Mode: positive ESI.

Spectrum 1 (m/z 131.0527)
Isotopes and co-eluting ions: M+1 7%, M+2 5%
{"peak_list": [[131.053, 95, "precursor"], [103.058, 999, "C5H11S+"], [87.026, 319, "C4H7S+"], [83.049, 43, "C5H7O+"], [61.011, 381, "C2H5S+"], [55.055, 26]]}
Interpretation: Ion formula C6H11OS+; adduct and structure open. Retention time: 2.0 min. CE 30.

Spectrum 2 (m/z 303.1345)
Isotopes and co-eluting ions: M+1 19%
{"peak_list": [[303.134, 271, "precursor"], [286.108, 53, "C16H16NO4+"], [285.124, 30], [279.134, 53], [261.124, 115, "C14H17N2O3+"], [258.114, 45], [244.098, 24], [243.113, 21], [164.071, 21], [162.055, 999, "C9H8NO2+"], [154.086, 22], [142.086, 250, "C7H12NO2+"], [141.079, 86], [140.071, 102, "C7H10NO2+"], [137.060, 115, "C8H9O2+"]]}
Interpretation: C16H19N2O4+; most likely C16H18N2O4 as [M+H]+. No structure assigned. Retention time: 2.0 min. CE 30.

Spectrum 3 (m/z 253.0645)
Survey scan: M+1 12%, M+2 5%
{"peak_list": [[253.064, 270, "precursor"], [235.054, 439, "C11H11N2O2S+"], [218.027, 48, "C11H8NO2S+"], [207.059, 999, "C10H11N2OS+"], [201.066, 68, "C11H9N2O2+"], [176.071, 68, "C10H10NO2+"], [174.079, 350, "C10H10N2O+•"], [166.032, 21], [162.055, 135, "C9H8NO2+"]]}
Interpretation: C11H13N2O3S+; most likely C11H12N2O3S as [M+H]+. No structure assigned. Retention time: 2.0 min. CE 30.

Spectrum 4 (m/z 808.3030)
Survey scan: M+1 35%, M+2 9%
{"peak_list": [[535.181, 232, "C26H31O12+"], [517.171, 63, "C26H29O11+"], [487.160, 101, "C25H27O10+"], [373.128, 22], [355.118, 132, "C20H19O6+"], [339.108, 74, "C16H19O8+"], [337.107, 41, "C20H17O5+"], [325.107, 91, "C19H17O5+"], [321.097, 47, "C16H17O7+"], [201.055, 102, "C12H9O3+"], [179.070, 48, "C10H11O3+"], [177.055, 999, "C10H9O3+"], [175.039, 33], [147.044, 32], [145.029, 101, "C9H5O2+"], [137.060, 45, "C8H9O2+"], [127.039, 35], [69.034, 30]]}
Interpretation: C38H50NO18+; most likely C38H46O18 as [M+NH4]+. No structure assigned. Retention time: 2.0 min. CE 30.

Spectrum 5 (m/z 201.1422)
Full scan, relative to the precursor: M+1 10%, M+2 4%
{"peak_list": [[201.142, 999, "precursor"], [173.060, 15], [156.084, 77, "C8H14NS+"], [119.064, 260, "C4H11N2S+"], [83.086, 113, "C6H11+"], [74.006, 130, "C2H4NS+"], [71.061, 68, "C3H7N2+"], [55.055, 14, "C4H7+"]]}
Interpretation: C10H21N2S+; most likely C10H20N2S as [M+H]+. No structure assigned. Retention time: 2.0 min. CE 30.
Ranked candidates for C10H20N2S [M+H]+: 0.20 CSC(=NC1CCCCC1)N(C)C (in silico); 0.80 none of these

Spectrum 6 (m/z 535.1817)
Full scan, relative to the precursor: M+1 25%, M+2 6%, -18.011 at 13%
{"peak_list": [[535.181, 26, "precursor"], [487.160, 22], [355.119, 29], [339.108, 44, "C16H19O8+"], [325.107, 31], [201.055, 50, "C12H9O3+"], [179.070, 23], [177.055, 999, "C10H9O3+"], [175.039, 24], [147.044, 29], [145.029, 179, "C9H5O2+"], [137.060, 27], [127.039, 29], [69.034, 38]]}
Interpretation: Ion formula C26H31O12+; adduct and structure open. Retention time: 2.1 min. CE 30.

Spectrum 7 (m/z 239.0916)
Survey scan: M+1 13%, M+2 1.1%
{"peak_list": [[239.092, 36, "precursor"], [179.070, 251, "C10H11O3+"], [151.076, 38], [147.044, 999, "C9H7O2+"], [137.060, 43, "C8H9O2+"], [119.049, 621, "C8H7O+"], [109.065, 38], [105.045, 28], [95.049, 331, "C6H7O+"], [91.054, 115, "C7H7+"], [77.039, 20]]}
Interpretation: Ion formula C12H15O5+; adduct and structure open. Retention time: 2.1 min. CE 30.

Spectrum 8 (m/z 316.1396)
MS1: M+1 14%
{"peak_list": [[213.823, 71], [213.797, 75], [180.087, 195, "C6H14NO5+"], [163.060, 88, "C6H11O5+"], [154.087, 149, "C8H12NO2+"], [145.050, 611, "C6H9O4+"], [137.060, 119, "C8H9O2+"], [127.039, 350, "C6H7O3+"], [116.107, 152], [109.028, 90, "C6H5O2+"], [99.044, 89, "C5H7O2+"], [97.029, 200, "C5H5O2+"], [91.054, 159, "C7H7+"], [91.039, 90, "C3H7O3+"], [86.060, 34], [85.029, 999, "C4H5O2+"], [69.033, 103, "C4H5O+"], [61.029, 88, "C2H5O2+"]]}
Interpretation: Ion formula C14H22NO7+; adduct and structure open. Retention time: 2.1 min. CE 30.

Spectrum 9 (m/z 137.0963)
{"peak_list": [[137.096, 999, "precursor"], [122.073, 315, "C8H10O+•"], [122.036, 143], [121.065, 15, "C8H9O+"], [119.086, 88, "C9H11+"], [109.101, 179, "C8H13+"], [107.049, 14, "C7H7O+"], [105.034, 39], [95.086, 29, "C7H11+"], [95.049, 30, "C6H7O+"], [94.066, 10], [94.041, 29], [93.070, 59, "C7H9+"], [91.054, 80, "C7H7+"], [81.070, 35, "C6H9+"], [73.065, 38, "C4H9O+"], [67.054, 93, "C5H7+"], [55.055, 14, "C4H7+"]]}
Interpretation: C9H13O+; most likely C9H12O as [M+H]+. No structure assigned. Retention time: 2.1 min. CE 30.
Ranked candidates for C9H12O [M+H]+: 0.23 Mesitol, Cc1cc(C)c(O)c(C)c1; 0.20 2,4,4-trimethylcyclohexa-2,5-dien-1-one, CC1=CC(C)(C)C=CC1=O; 0.06 2,3,6-Trimethylphenol, Cc1ccc(C)c(O)c1C; 0.05 3,4,5-trimethylphenol, Cc1cc(O)cc(C)c1C; 0.04 2,3,5-trimethylphenol, Cc1cc(C)c(C)c(O)c1; 0.42 none of these

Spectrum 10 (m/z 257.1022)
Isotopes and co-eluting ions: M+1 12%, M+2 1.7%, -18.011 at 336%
{"peak_list": [[239.092, 165, "C12H15O5+"], [179.071, 451, "C10H11O3+"], [155.070, 24], [151.075, 22], [147.044, 999, "C9H7O2+"], [137.060, 109, "C8H9O2+"], [128.054, 27], [123.044, 85, "C7H7O2+"], [119.049, 320, "C8H7O+"], [105.033, 58, "C7H5O+"], [95.049, 300, "C6H7O+"], [93.070, 60, "C7H9+"], [91.054, 107, "C7H7+"], [67.054, 84, "C5H7+"]]}
Interpretation: C12H17O6+; most likely C12H16O6 as [M+H]+. No structure assigned. Retention time: 2.1 min. CE 30.

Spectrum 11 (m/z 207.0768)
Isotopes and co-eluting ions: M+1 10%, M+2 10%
{"peak_list": [[189.128, 28], [175.039, 128], [163.112, 169], [162.055, 40], [149.096, 21], [147.080, 20], [147.044, 145, "C9H7O2+"], [146.060, 999, "C9H8NO+"], [133.065, 50, "C9H9O+"], [121.065, 41, "C8H9O+"], [119.049, 92, "C8H7O+"], [105.034, 22], [95.049, 26], [91.054, 35], [69.034, 25]]}
Interpretation: C10H11N2O3+; most likely C10H10N2O3 as [M+H]+. No structure assigned. Retention time: 2.1 min. CE 30.

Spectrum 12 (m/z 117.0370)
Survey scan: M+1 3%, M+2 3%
{"peak_list": [[117.037, 412, "precursor"], [115.054, 152], [89.042, 999, "C4H9S+"], [75.026, 653, "C3H7S+"], [69.034, 899, "C4H5O+"], [61.011, 350, "C2H5S+"], [59.986, 23]]}
Interpretation: Ion formula C5H9OS+; adduct and structure open. Retention time: 2.1 min. CE 30.

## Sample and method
Source: Arabidopsis thaliana
Instrument: Thermo Q Exactive HF hybrid Orbitrap
Method: HILIC amide, positive mode
Material: plant tissue
Data set: Arabidopsis Nit1 knockout metabolomics
Repository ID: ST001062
